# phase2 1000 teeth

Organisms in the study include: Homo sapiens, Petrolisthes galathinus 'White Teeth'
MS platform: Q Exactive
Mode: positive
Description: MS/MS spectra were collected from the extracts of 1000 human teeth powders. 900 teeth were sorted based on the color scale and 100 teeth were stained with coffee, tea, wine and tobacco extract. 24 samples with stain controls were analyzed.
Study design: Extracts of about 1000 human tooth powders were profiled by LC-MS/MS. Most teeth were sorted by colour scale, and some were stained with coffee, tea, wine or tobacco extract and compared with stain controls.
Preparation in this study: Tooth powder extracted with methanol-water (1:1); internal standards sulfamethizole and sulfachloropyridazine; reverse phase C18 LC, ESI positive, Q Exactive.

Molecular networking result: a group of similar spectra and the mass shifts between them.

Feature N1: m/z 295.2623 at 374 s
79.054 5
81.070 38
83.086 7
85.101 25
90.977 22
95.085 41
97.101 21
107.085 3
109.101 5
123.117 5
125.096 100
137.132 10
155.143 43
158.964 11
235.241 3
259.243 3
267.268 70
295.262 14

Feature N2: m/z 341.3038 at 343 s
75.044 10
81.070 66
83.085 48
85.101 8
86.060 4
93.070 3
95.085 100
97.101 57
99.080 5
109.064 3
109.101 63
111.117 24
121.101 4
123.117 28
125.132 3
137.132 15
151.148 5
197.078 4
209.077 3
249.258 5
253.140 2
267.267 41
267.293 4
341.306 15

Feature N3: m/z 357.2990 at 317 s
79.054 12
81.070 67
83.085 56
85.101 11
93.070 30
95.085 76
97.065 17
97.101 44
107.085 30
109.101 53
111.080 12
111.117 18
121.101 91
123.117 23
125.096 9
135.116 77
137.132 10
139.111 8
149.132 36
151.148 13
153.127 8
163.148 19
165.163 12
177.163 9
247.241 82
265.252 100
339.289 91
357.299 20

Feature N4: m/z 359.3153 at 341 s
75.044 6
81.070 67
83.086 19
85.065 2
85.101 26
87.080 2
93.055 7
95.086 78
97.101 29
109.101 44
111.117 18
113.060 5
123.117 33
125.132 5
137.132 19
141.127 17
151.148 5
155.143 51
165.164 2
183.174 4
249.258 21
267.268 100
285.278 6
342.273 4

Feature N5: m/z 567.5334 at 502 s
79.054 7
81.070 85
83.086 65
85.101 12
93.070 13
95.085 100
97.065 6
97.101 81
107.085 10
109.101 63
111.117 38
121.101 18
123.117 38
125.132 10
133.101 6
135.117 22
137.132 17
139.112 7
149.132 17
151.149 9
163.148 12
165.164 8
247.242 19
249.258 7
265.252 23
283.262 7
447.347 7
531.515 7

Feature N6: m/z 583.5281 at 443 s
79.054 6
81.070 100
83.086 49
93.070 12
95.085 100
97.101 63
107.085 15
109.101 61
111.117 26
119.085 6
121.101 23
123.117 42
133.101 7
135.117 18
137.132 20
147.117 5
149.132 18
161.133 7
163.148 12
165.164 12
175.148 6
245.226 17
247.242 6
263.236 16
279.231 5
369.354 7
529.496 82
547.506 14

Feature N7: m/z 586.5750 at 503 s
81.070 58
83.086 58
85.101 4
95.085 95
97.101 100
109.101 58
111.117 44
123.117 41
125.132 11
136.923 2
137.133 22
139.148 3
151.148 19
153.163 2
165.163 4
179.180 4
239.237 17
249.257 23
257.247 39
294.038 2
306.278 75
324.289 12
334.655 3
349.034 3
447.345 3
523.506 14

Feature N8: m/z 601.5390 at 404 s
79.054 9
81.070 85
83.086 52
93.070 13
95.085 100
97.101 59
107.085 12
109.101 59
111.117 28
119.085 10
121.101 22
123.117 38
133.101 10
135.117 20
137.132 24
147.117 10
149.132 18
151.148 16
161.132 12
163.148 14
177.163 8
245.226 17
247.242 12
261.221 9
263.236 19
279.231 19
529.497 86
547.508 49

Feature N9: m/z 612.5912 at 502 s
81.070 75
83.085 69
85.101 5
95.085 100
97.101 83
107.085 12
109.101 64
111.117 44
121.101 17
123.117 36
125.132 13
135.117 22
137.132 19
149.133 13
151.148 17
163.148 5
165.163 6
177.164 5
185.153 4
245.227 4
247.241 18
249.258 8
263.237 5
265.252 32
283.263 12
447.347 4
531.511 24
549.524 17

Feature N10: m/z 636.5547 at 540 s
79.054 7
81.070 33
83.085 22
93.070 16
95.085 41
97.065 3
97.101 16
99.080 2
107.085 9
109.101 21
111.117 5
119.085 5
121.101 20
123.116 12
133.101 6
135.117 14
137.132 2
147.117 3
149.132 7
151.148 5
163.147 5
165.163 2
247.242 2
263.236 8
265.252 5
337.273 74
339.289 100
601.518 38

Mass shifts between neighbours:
N9 = N3 +C17H37N (255.292)
N4 = N3 +H2 (2.016)
N10 = N3 +C18H33NO (279.256)
N9 = N5 +C2H7N (45.058)
N9 = N7 +C2H2 (26.016)
N4 = N2 +H2O (18.011)
N4 = N1 +C2H8O2 (64.053)
N6 = N5 +O (15.995)
N8 = N5 +H2O2 (34.006)

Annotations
N3: Lipid MG 18:1 (C21H40O4, [M+H]+), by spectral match. Compound class: monoacylglycerol.
N9: Peaks explained: 97.101 C7H13+, 95.085 C7H11+. C38H78NO4+; most likely C38H74O4 as [M+NH4]+. No structure assigned.
N4: C21H43O4+; most likely C21H42O4 as [M+H]+. No structure assigned.
N10: Head-group and chain ions give diacylglycerol: DG 18:1_18:2, C39H70O5, [M+NH4]+.
N5: Ion formula C36H71O4+; adduct and structure open. Likely class: Fatty Acyls.
N7: Ion formula C36H76NO4+; adduct and structure open.
N2: Ion formula C21H41O3+; adduct and structure open.
N1: Ion formula C19H35O2+; adduct and structure open.
N6: C36H71O5+; most likely C36H70O5 as [M+H]+. No structure assigned.
N8: C36H73O6+; most likely C36H72O6 as [M+H]+. No structure assigned.
